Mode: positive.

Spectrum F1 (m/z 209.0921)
mz 70.0653 intensity 100 "C4H8N+ loss of C6H5NO3",
mz 84.0446 intensity 24 "C4H6NO+ loss of C6H7NO2",
mz 84.0809 intensity 2,
mz 110.0714 intensity 2,
mz 125.0712 intensity 2,
mz 136.0998 intensity 1,
mz 139.0869 intensity 4,
mz 153.1024 intensity 1,
mz 164.1184 intensity 1,
mz 181.0976 intensity 54 "C9H13N2O2+ loss of CO",
mz 181.1337 intensity 1,
mz 191.1185 intensity 1,
mz 192.1024 intensity 4,
mz 209.0927 intensity 35 "C10H13N2O3+ precursor"
Interpretation: Composition C10H13N2O3+; not identified further. Likely class: Carboxylic acids and derivatives. CE 30.
Chance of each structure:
1,7-diazatricyclo[7.3.0.03,7]dodecane-2,6,8-trione, O=C1C2CCC(=O)N2C(=O)C2CCCN12 as [M+H]+ (0.21)
Cyclo(Pro-Glu), O=C(O)CCC1NC(=O)C2CCCN2C1=O as [M+H-H2O]+ (0.10)
PyroGlu-Pro, O=C1CCC(C(=O)N2CCCC2C(=O)O)N1 as [M+H-H2O]+ (0.06)
none of these (0.63)

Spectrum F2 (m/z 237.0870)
mz 70.0653 intensity 5 "C4H8N+ loss of C7H5NO4",
mz 72.0809 intensity 9,
mz 84.0810 intensity 5 "C5H10N+ loss of C6H3NO4",
mz 86.0966 intensity 10,
mz 94.0653 intensity 9 "C6H8N+ loss of C5H5NO4",
mz 110.0715 intensity 16,
mz 120.0810 intensity 68 "C8H10N+ loss of C3H3NO4",
mz 136.0760 intensity 24 "C8H10NO+ loss of C3H3NO3",
mz 146.0604 intensity 19 "C9H8NO+ loss of C2H5NO3",
mz 149.0712 intensity 6 "C8H9N2O+ loss of C3H4O3",
mz 150.0554 intensity 7 "C8H8NO2+ loss of C3H5NO2",
mz 164.1186 intensity 4,
mz 166.0618 intensity 10,
mz 166.0866 intensity 100 "C9H12NO2+ loss of C2HNO2",
mz 167.0818 intensity 12 "C8H11N2O2+ loss of C3H2O2",
mz 174.0554 intensity 17 "C10H8NO2+ loss of CH5NO2",
mz 178.1467 intensity 4,
mz 191.1184 intensity 8,
mz 192.0661 intensity 21 "C10H10NO3+ loss of CH3NO",
mz 202.0504 intensity 6 "C11H8NO3+ loss of H2O + NH3",
mz 209.1399 intensity 6,
mz 219.1133 intensity 15
Interpretation: Likely formula C11H12N2O4 ([M+H]+, ion C11H13N2O4+). CE 30.
Chance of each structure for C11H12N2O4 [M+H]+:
Formylkynurenine, NC(CC(=O)c1ccccc1NC=O)C(=O)O (0.49)
4-(2-aminophenyl)-2-formamido-4-oxobutanoic acid, Nc1ccccc1C(=O)CC(NC=O)C(=O)O (0.26)
none of these (0.25)

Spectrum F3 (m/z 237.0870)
mz 72.0809 intensity 1,
mz 86.0966 intensity 1,
mz 110.0715 intensity 3,
mz 120.0810 intensity 65 "C8H10N+ loss of C3H3NO4",
mz 131.0493 intensity 1,
mz 136.0759 intensity 2,
mz 146.0603 intensity 1,
mz 149.0600 intensity 2,
mz 166.0627 intensity 2,
mz 166.0865 intensity 100 "C9H12NO2+ loss of C2HNO2",
mz 174.0555 intensity 1,
mz 191.1183 intensity 4,
mz 192.0661 intensity 2,
mz 209.1398 intensity 1,
mz 219.1133 intensity 5,
mz 220.1082 intensity 1
Interpretation: Likely formula C11H12N2O4 ([M+H]+, ion C11H13N2O4+). Likely class: Carboxylic acids and derivatives. CE 30.
Chance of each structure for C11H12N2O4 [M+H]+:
NC(=O)C(=O)NC(Cc1ccccc1)C(=O)O (in silico) (0.18)
none of these (0.82)

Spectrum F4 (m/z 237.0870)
mz 110.0715 intensity 2,
mz 120.0811 intensity 65 "C8H10N+ loss of C3H3NO4",
mz 131.0495 intensity 1,
mz 136.0762 intensity 1,
mz 149.0601 intensity 2,
mz 166.0629 intensity 2,
mz 166.0867 intensity 100 "C9H12NO2+ loss of C2HNO2",
mz 191.1185 intensity 4,
mz 209.1400 intensity 1,
mz 219.1134 intensity 3
Interpretation: Likely formula C11H12N2O4 ([M+H]+, ion C11H13N2O4+). Likely class: Carboxylic acids and derivatives. CE 30.
Chance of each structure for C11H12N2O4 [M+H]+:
O=CNC(=O)NC(Cc1ccccc1)C(=O)O (in silico) (0.08)
NC(=O)C(=O)NC(Cc1ccccc1)C(=O)O (in silico) (0.06)
none of these (0.86)

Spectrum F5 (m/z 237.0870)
mz 110.0715 intensity 2,
mz 120.0810 intensity 62 "C8H10N+ loss of C3H3NO4",
mz 131.0494 intensity 1,
mz 149.0601 intensity 2,
mz 166.0620 intensity 1,
mz 166.0866 intensity 100 "C9H12NO2+ loss of C2HNO2",
mz 182.1375 intensity 1,
mz 191.1184 intensity 4,
mz 194.1380 intensity 2,
mz 219.1134 intensity 3
Interpretation: Likely formula C11H12N2O4 ([M+H]+, ion C11H13N2O4+). Likely class: Carboxylic acids and derivatives. CE 30.
Chance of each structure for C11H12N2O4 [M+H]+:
O=CNC(=O)NC(Cc1ccccc1)C(=O)O (in silico) (0.08)
NC(=O)C(=O)NC(Cc1ccccc1)C(=O)O (in silico) (0.06)
none of these (0.86)

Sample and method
Organism or sample type: Bacteroides uniformis
Acquired on: Thermo Orbitrap Exploris 480
Preparation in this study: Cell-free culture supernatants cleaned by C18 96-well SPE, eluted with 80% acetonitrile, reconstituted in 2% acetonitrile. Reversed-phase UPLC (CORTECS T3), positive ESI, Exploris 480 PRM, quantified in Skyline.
This injection: medium: tryptic soy broth; material: culture supernatant; strain: strain A6; condition: MECFS; sample source: Human gut bacteria
Project: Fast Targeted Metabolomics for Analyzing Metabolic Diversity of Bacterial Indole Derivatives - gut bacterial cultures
